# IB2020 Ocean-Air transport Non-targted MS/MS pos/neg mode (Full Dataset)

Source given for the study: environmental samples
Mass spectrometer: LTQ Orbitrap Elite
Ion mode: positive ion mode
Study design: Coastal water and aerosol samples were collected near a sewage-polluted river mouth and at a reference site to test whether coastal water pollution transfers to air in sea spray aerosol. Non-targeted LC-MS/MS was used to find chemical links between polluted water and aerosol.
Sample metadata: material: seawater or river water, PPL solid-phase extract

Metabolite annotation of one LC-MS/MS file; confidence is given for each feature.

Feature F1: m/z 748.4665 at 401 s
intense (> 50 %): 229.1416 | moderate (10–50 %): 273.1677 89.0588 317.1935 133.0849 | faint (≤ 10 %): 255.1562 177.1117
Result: Likely formula C34H66O16 ([M+NH4]+, ion C34H70NO16+).
Possible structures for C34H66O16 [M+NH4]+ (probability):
- 0.09 O=C(O)CCCCCCCCC(=O)OCCOCCOCCOCCOCCOCCOCCOCCOCCOCCOCCOCCO (in silico)
- 0.07 O=C(CCCCCCCCC(=O)OCCOCCOCCOCCOCCOCCO)OCCOCCOCCOCCOCCOCCO (in silico)
- 0.84 none of these
Peaks:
- 317.1935 = C16H29O6+
- 273.1677 = C14H25O5+
- 229.1416 = C12H21O4+
- 89.0588 = C4H9O2+

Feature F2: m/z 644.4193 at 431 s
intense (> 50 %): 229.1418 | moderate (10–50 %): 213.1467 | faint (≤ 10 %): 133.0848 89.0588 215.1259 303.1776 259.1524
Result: Likely formula C30H58O13 ([M+NH4]+, ion C30H62NO13+).
Peaks:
- 229.1418 = C12H21O4+
- 215.1259 = C11H19O4+
- 213.1467 = C12H21O3+
- 89.0588 = C4H9O2+

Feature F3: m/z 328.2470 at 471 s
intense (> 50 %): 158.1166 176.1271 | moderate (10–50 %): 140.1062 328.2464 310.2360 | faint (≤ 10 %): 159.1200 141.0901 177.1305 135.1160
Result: Level 2: C18H33NO4 | [M+H]+ | CC(C)CC1NC(=O)CCCCCCCC(C)OC(=O)CC1O.
Peaks:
- 328.2464 = C18H34NO4+ precursor
- 310.2360 = C18H32NO3+ (loss of H2O)
- 176.1271 = C8H18NO3+
- 158.1166 = C8H16NO2+
- 140.1062 = C8H14NO+
- 135.1160 = C10H15+

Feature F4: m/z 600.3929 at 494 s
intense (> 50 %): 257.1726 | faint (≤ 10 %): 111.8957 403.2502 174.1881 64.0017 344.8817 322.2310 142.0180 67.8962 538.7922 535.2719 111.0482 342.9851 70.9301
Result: Unassigned.

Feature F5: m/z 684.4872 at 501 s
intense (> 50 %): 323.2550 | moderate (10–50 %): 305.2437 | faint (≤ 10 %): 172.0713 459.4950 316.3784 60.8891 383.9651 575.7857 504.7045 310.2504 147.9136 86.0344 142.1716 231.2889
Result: No annotation.

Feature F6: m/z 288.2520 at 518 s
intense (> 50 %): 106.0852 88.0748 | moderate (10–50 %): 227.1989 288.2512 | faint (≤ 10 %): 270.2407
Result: [M+H]+, C16H33NO3, CCCCCCCCCCCC(=O)N(CCO)CCO, Lauryl diethanolamide [level 2] Branching and double-bond position are not determined by this spectrum.
Peaks:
- 288.2512 = C16H34NO3+ precursor
- 270.2407 = C16H32NO2+ (loss of H2O)
- 227.1989 = C14H27O2+ (loss of C2H7NO)
- 106.0852 = C4H12NO2+
- 88.0748 = C4H10NO+

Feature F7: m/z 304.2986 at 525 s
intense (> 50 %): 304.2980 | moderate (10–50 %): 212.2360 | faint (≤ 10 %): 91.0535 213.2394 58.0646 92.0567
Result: Benzododecinium, CCCCCCCCCCCC[N+](C)(C)Cc1ccccc1 or a close isomer (C21H38N, [M]+).
Possible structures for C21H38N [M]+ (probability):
- 0.97 Benzododecinium, CCCCCCCCCCCC[N+](C)(C)Cc1ccccc1
- 0.03 none of these
Peaks:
- 304.2980 = C21H38N+ precursor
- 212.2360 = C14H30N+ (loss of C7H8)
- 91.0535 = C7H7+
- 58.0646 = C3H8N+

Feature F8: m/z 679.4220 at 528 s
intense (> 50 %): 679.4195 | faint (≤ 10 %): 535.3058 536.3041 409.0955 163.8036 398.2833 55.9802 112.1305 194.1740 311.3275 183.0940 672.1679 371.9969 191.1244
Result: No annotation.

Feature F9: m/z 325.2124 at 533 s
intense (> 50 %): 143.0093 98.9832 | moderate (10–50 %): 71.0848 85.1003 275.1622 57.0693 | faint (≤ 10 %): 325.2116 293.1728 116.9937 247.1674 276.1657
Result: Likely formula C15H33O5P ([M+H]+, ion C15H34O5P+).
Possible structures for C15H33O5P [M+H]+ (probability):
- 0.19 2-hydroxyethyl tridecyl hydrogen phosphate, CCCCCCCCCCCCCOP(=O)(O)OCCO
- 0.06 2-tridecoxyethyl dihydrogen phosphate, CCCCCCCCCCCCCOCCOP(=O)(O)O
- 0.75 none of these
Peaks:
- 325.2116 = C15H34O5P+ precursor
- 143.0093 = C2H8O5P+
- 98.9832 = H4O4P+
- 85.1003 = C6H13+
- 71.0848 = C5H11+
- 57.0693 = C4H9+

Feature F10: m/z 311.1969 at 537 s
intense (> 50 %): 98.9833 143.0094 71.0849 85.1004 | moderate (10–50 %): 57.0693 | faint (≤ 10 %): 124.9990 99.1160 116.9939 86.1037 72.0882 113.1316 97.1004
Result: Likely formula C14H31O5P ([M+H]+, ion C14H32O5P+).
Peaks:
- 143.0094 = C2H8O5P+
- 124.9990 = C2H6O4P+
- 99.1160 = C7H15+
- 98.9833 = H4O4P+
- 85.1004 = C6H13+
- 71.0849 = C5H11+
- 57.0693 = C4H9+

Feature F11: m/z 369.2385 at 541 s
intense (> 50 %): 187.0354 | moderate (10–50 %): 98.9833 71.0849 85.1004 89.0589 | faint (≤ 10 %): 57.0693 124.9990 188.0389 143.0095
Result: Likely formula C17H37O6P ([M+H]+, ion C17H38O6P+).
Possible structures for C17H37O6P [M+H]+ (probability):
- 0.23 2-(2-tridecoxyethoxy)ethyl dihydrogen phosphate, CCCCCCCCCCCCCOCCOCCOP(=O)(O)O
- 0.13 2-[2-(11-methyldodecoxy)ethoxy]ethyl dihydrogen phosphate, CC(C)CCCCCCCCCCOCCOCCOP(=O)(O)O
- 0.64 none of these
Peaks:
- 187.0354 = C4H12O6P+
- 124.9990 = C2H6O4P+
- 98.9833 = H4O4P+
- 89.0589 = C4H9O2+
- 85.1004 = C6H13+
- 71.0849 = C5H11+
- 57.0693 = C4H9+

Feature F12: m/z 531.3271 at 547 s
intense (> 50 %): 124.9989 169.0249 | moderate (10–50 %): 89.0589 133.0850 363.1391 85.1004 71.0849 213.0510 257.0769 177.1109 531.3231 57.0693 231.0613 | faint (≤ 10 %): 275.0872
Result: Likely formula C24H51O10P ([M+H]+, ion C24H52O10P+). Class: Organic phosphoric acids and derivatives.
Possible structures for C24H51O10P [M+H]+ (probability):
- 0.21 CCCCCCCCCCCCOCCOCCOCCOCCOCCOCCOP(=O)(O)O (in silico)
- 0.79 none of these
Peaks:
- 531.3231 = C24H52O10P+ precursor
- 363.1391 = C12H28O10P+
- 275.0872 = C8H20O8P+
- 257.0769 = C8H18O7P+
- 231.0613 = C6H16O7P+
- 213.0510 = C6H14O6P+
- 177.1109 = C8H17O4+
- 169.0249 = C4H10O5P+
- 124.9989 = C2H6O4P+
- 89.0589 = C4H9O2+
- 85.1004 = C6H13+
- 71.0849 = C5H11+
- 57.0693 = C4H9+

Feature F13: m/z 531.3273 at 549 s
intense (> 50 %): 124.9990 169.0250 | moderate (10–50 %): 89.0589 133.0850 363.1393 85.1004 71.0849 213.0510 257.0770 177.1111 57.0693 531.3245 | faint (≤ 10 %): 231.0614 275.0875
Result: Likely formula C24H51O10P ([M+H]+, ion C24H52O10P+).
Possible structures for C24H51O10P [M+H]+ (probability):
- 0.21 CCCCCCCCCCCCOCCOCCOCCOCCOCCOCCOP(=O)(O)O (in silico)
- 0.79 none of these
Peaks:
- 531.3245 = C24H52O10P+ precursor
- 363.1393 = C12H28O10P+
- 275.0875 = C8H20O8P+
- 257.0770 = C8H18O7P+
- 231.0614 = C6H16O7P+
- 213.0510 = C6H14O6P+
- 177.1111 = C8H17O4+
- 169.0250 = C4H10O5P+
- 124.9990 = C2H6O4P+
- 89.0589 = C4H9O2+
- 85.1004 = C6H13+
- 71.0849 = C5H11+
- 57.0693 = C4H9+

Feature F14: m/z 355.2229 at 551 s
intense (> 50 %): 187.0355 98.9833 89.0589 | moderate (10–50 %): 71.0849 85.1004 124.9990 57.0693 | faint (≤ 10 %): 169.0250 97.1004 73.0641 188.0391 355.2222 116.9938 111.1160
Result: Likely formula C16H35O6P ([M+H]+, ion C16H36O6P+).
Possible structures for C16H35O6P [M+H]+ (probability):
- 0.46 2-(2-dodecoxyethoxy)ethyl dihydrogen phosphate, CCCCCCCCCCCCOCCOCCOP(=O)(O)O
- 0.54 none of these
Peaks:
- 355.2222 = C16H36O6P+ precursor
- 187.0355 = C4H12O6P+
- 169.0250 = C4H10O5P+
- 124.9990 = C2H6O4P+
- 98.9833 = H4O4P+
- 97.1004 = C7H13+
- 89.0589 = C4H9O2+
- 85.1004 = C6H13+
- 73.0641 = C4H9O+
- 71.0849 = C5H11+
- 57.0693 = C4H9+

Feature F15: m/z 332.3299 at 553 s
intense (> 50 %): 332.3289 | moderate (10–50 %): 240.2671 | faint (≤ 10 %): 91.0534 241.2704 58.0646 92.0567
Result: Benzyl-dimethyl-tetradecylammonium, CCCCCCCCCCCCCC[N+](C)(C)Cc1ccccc1 or a close isomer (C23H42N, [M]+).
Possible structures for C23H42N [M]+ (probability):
- 0.96 Benzyl-dimethyl-tetradecylammonium, CCCCCCCCCCCCCC[N+](C)(C)Cc1ccccc1
- 0.04 none of these
Peaks:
- 332.3289 = C23H42N+ precursor
- 240.2671 = C16H34N+ (loss of C7H8)
- 91.0534 = C7H7+
- 58.0646 = C3H8N+

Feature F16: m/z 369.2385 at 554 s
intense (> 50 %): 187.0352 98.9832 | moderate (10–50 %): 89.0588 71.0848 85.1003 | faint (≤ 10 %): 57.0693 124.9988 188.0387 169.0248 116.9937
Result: Likely formula C17H37O6P ([M+H]+, ion C17H38O6P+). Class: Organic phosphoric acids and derivatives.
Possible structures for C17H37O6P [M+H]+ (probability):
- 0.23 2-(2-tridecoxyethoxy)ethyl dihydrogen phosphate, CCCCCCCCCCCCCOCCOCCOP(=O)(O)O
- 0.13 2-[2-(11-methyldodecoxy)ethoxy]ethyl dihydrogen phosphate, CC(C)CCCCCCCCCCOCCOCCOP(=O)(O)O
- 0.64 none of these
Peaks:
- 187.0352 = C4H12O6P+
- 124.9988 = C2H6O4P+
- 98.9832 = H4O4P+
- 89.0588 = C4H9O2+
- 85.1003 = C6H13+
- 71.0848 = C5H11+
- 57.0693 = C4H9+

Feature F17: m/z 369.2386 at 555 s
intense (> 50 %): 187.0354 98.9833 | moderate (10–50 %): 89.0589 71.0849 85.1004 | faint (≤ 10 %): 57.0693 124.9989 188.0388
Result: Likely formula C17H37O6P ([M+H]+, ion C17H38O6P+).
Possible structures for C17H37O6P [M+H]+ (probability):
- 0.23 2-(2-tridecoxyethoxy)ethyl dihydrogen phosphate, CCCCCCCCCCCCCOCCOCCOP(=O)(O)O
- 0.13 2-[2-(11-methyldodecoxy)ethoxy]ethyl dihydrogen phosphate, CC(C)CCCCCCCCCCOCCOCCOP(=O)(O)O
- 0.64 none of these
Peaks:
- 187.0354 = C4H12O6P+
- 124.9989 = C2H6O4P+
- 98.9833 = H4O4P+
- 89.0589 = C4H9O2+
- 85.1004 = C6H13+
- 71.0849 = C5H11+
- 57.0693 = C4H9+

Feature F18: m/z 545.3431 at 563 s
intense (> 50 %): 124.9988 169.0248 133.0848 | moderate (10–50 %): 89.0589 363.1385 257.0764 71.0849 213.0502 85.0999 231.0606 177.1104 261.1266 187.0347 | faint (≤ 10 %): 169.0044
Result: Likely formula C25H53O10P ([M+H]+, ion C25H54O10P+).
Possible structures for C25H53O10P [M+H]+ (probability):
- 0.18 CCCCCCCCCCCCCOCCOCCOCCOCCOCCOCCOP(=O)(O)O
- 0.08 CC(C)CCCCCCCCCCOCCOCCOCCOCCOCCOCCOP(=O)(O)O
- 0.74 none of these
Peaks:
- 363.1385 = C12H28O10P+
- 257.0764 = C8H18O7P+
- 231.0606 = C6H16O7P+
- 213.0502 = C6H14O6P+
- 187.0347 = C4H12O6P+
- 177.1104 = C8H17O4+
- 169.0248 = C4H10O5P+
- 169.0044 = C7H6O3P+
- 124.9988 = C2H6O4P+
- 89.0589 = C4H9O2+
- 85.0999 = C6H13+
- 71.0849 = C5H11+

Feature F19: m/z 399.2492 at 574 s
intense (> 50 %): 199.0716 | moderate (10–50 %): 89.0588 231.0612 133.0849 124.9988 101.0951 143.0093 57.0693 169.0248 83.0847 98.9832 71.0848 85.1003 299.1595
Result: Likely formula C18H39O7P ([M+H]+, ion C18H40O7P+).
Possible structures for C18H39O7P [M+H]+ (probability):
- 0.39 2-[2-(2-dodecoxyethoxy)ethoxy]ethyl dihydrogen phosphate, CCCCCCCCCCCCOCCOCCOCCOP(=O)(O)O
- 0.61 none of these
Peaks:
- 299.1595 = C12H28O6P+
- 231.0612 = C6H16O7P+
- 199.0716 = C6H16O5P+
- 169.0248 = C4H10O5P+
- 143.0093 = C2H8O5P+
- 124.9988 = C2H6O4P+
- 101.0951 = C6H13O+
- 98.9832 = H4O4P+
- 89.0588 = C4H9O2+
- 85.1003 = C6H13+
- 83.0847 = C6H11+
- 71.0848 = C5H11+
- 57.0693 = C4H9+

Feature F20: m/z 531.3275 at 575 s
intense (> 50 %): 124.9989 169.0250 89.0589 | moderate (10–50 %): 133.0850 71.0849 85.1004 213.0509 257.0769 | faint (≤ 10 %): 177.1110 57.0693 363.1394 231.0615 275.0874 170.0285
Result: Likely formula C24H51O10P ([M+H]+, ion C24H52O10P+). Class: Organic phosphoric acids and derivatives.
Possible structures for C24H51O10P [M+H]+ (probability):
- 0.21 CCCCCCCCCCCCOCCOCCOCCOCCOCCOCCOP(=O)(O)O (in silico)
- 0.79 none of these
Peaks:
- 363.1394 = C12H28O10P+
- 275.0874 = C8H20O8P+
- 257.0769 = C8H18O7P+
- 231.0615 = C6H16O7P+
- 213.0509 = C6H14O6P+
- 177.1110 = C8H17O4+
- 169.0250 = C4H10O5P+
- 124.9989 = C2H6O4P+
- 89.0589 = C4H9O2+
- 85.1004 = C6H13+
- 71.0849 = C5H11+
- 57.0693 = C4H9+

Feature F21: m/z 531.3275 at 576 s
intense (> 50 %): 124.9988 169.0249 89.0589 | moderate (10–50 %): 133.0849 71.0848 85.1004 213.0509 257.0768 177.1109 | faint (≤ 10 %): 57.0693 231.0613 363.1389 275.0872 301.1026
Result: Likely formula C24H51O10P ([M+H]+, ion C24H52O10P+).
Possible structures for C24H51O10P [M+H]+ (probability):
- 0.21 CCCCCCCCCCCCOCCOCCOCCOCCOCCOCCOP(=O)(O)O (in silico)
- 0.79 none of these
Peaks:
- 363.1389 = C12H28O10P+
- 301.1026 = C10H22O8P+
- 275.0872 = C8H20O8P+
- 257.0768 = C8H18O7P+
- 231.0613 = C6H16O7P+
- 213.0509 = C6H14O6P+
- 177.1109 = C8H17O4+
- 169.0249 = C4H10O5P+
- 124.9988 = C2H6O4P+
- 89.0589 = C4H9O2+
- 85.1004 = C6H13+
- 71.0848 = C5H11+
- 57.0693 = C4H9+

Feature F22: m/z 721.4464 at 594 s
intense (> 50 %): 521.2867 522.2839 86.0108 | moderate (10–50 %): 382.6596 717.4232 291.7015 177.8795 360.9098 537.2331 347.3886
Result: Not annotated.

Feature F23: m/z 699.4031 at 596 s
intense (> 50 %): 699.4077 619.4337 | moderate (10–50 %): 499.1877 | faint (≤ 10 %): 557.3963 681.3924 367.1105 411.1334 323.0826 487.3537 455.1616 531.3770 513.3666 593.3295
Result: Not annotated.

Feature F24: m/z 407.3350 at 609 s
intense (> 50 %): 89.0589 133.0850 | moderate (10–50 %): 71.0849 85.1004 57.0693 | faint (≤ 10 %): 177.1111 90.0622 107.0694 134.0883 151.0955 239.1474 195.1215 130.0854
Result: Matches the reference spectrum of Laureth-5. Formula C22H46O6, ion [M+H]+, structure CCCCCCCCCCCCOCCOCCOCCOCCOCCO. The spectrum does not place double bonds or branches.
Peaks:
- 239.1474 = C10H23O6+
- 195.1215 = C8H19O5+
- 151.0955 = C6H15O4+
- 85.1004 = C6H13+
- 71.0849 = C5H11+
- 57.0693 = C4H9+

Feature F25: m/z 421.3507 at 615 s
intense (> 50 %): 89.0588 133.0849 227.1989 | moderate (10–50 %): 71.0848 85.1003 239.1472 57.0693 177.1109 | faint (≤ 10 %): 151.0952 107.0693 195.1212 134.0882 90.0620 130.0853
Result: Likely formula C23H48O6 ([M+H]+, ion C23H49O6+).
Possible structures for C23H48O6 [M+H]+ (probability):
- 0.48 2-[2-[2-[2-(2-tridecoxyethoxy)ethoxy]ethoxy]ethoxy]ethanol, CCCCCCCCCCCCCOCCOCCOCCOCCOCCO
- 0.52 none of these
Peaks:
- 239.1472 = C10H23O6+
- 227.1989 = C14H27O2+
- 195.1212 = C8H19O5+
- 151.0952 = C6H15O4+
- 107.0693 = C4H11O3+
- 85.1003 = C6H13+
- 71.0848 = C5H11+
- 57.0693 = C4H9+

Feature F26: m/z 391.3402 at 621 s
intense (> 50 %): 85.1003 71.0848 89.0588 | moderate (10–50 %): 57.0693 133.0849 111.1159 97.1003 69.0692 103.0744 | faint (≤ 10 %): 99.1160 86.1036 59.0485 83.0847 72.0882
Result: Likely formula C22H46O5 ([M+H]+, ion C22H47O5+).
Possible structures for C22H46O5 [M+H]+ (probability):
- 0.16 2-[2-[2-(2-tetradecoxyethoxy)ethoxy]ethoxy]ethanol, CCCCCCCCCCCCCCOCCOCCOCCOCCO
- 0.03 CCCCCCCCCCCCCOCC(C)OCCOCCOCCO (in silico)
- 0.81 none of these
Peaks:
- 111.1159 = C8H15+
- 103.0744 = C5H11O2+
- 99.1160 = C7H15+
- 97.1003 = C7H13+
- 85.1003 = C6H13+
- 83.0847 = C6H11+
- 71.0848 = C5H11+
- 69.0692 = C5H9+
- 59.0485 = C3H7O+
- 57.0693 = C4H9+

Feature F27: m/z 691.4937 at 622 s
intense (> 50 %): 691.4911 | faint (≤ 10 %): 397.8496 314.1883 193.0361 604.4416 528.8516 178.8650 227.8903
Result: No annotation.

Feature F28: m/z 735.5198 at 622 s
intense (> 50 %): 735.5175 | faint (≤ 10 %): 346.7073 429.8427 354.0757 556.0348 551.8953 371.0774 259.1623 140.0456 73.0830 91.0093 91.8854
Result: Unassigned.

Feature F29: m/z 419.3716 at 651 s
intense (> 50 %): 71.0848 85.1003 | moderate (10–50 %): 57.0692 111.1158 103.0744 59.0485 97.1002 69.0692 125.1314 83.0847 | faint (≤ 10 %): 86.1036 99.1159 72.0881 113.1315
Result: Likely formula C24H50O5 ([M+H]+, ion C24H51O5+).
Possible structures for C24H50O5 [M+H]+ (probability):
- 0.09 CCCCCCCCCCCCOCC(C)OCC(C)OCC(C)OCC(C)O
- 0.03 CCCCCCCCCCCCCOCC(C)OCC(C)OCC(C)OCCO (in silico)
- 0.88 none of these
Peaks:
- 125.1314 = C9H17+
- 113.1315 = C8H17+
- 111.1158 = C8H15+
- 103.0744 = C5H11O2+
- 99.1159 = C7H15+
- 97.1002 = C7H13+
- 85.1003 = C6H13+
- 83.0847 = C6H11+
- 71.0848 = C5H11+
- 69.0692 = C5H9+
- 59.0485 = C3H7O+
- 57.0692 = C4H9+

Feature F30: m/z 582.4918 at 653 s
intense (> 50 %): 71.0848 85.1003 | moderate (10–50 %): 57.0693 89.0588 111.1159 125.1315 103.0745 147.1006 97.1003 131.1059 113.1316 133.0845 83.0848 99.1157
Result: Likely formula C31H64O8 ([M+NH4]+, ion C31H68NO8+). Class: Organooxygen compounds.
Possible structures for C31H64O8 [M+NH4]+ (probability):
- 0.11 CCCCCCCCCCCCCOCC(C)OCC(C)OCC(C)OCC(C)OCCOCCOCCO
- 0.09 CCCCCCCCCCCCCOCCOCC(C)OCC(C)OCC(C)OCC(C)OCCOCCO (in silico)
- 0.80 none of these
Peaks:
- 147.1006 = C7H15O3+
- 131.1059 = C7H15O2+
- 125.1315 = C9H17+
- 113.1316 = C8H17+
- 111.1159 = C8H15+
- 103.0745 = C5H11O2+
- 99.1157 = C7H15+
- 97.1003 = C7H13+
- 85.1003 = C6H13+
- 83.0848 = C6H11+
- 71.0848 = C5H11+
- 57.0693 = C4H9+

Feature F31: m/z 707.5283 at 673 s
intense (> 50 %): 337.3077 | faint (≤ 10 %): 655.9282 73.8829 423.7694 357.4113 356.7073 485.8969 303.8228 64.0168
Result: No annotation.

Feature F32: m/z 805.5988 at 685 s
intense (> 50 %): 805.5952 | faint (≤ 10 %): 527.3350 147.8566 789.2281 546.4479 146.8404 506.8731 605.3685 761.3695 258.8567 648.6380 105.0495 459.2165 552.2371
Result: Unknown.

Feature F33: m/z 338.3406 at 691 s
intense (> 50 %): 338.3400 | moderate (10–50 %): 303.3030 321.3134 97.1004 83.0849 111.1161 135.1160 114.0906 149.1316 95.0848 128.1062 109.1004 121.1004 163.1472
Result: Lipid FA 22:1 amide (C22H43NO, [M+H]+), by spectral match.
Peaks:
- 338.3400 = C22H44NO+ precursor
- 321.3134 = C22H41O+ (loss of NH3)
- 303.3030 = C22H39+ (loss of H2O + NH3)
- 163.1472 = C12H19+
- 149.1316 = C11H17+
- 135.1160 = C10H15+
- 128.1062 = C7H14NO+
- 121.1004 = C9H13+
- 114.0906 = C6H12NO+
- 111.1161 = C8H15+
- 109.1004 = C8H13+
- 97.1004 = C7H13+
- 95.0848 = C7H11+
- 83.0849 = C6H11+
